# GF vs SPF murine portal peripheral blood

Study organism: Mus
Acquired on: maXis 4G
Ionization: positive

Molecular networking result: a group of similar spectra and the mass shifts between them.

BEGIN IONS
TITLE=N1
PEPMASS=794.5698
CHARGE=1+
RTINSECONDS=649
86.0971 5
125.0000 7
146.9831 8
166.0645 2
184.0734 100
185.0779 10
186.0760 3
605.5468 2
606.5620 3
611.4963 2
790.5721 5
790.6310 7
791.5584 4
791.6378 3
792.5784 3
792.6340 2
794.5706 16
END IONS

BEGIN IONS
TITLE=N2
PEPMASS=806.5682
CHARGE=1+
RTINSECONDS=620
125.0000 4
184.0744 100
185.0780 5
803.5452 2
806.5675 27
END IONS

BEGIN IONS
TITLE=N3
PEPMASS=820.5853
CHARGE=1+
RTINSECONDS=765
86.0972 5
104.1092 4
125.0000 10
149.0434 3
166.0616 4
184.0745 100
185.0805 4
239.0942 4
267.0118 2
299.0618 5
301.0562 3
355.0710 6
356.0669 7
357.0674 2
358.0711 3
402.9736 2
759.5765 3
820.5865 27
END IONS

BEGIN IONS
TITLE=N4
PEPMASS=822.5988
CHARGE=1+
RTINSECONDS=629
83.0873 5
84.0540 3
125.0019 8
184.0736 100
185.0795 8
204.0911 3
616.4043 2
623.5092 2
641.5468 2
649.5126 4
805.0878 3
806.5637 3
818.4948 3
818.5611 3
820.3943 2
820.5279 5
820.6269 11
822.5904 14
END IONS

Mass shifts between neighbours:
N2 = N1 +C (11.9984)
N4 = N2 +CH4 (16.0306)
N3 = N2 +CH2 (14.0171)

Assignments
N2: Fragments are those of a phosphatidylcholine. Mass fits PC 38:6, C46H80NO8P, as [M+H]+.
N1: C45H81NO8P+; most likely C45H80NO8P as [M+H]+. No structure assigned.
N4: Tentative composition C47H85NO8P+.
N3: Ion formula C47H83NO8P+; adduct and structure open. Likely class: Glycerophospholipids.
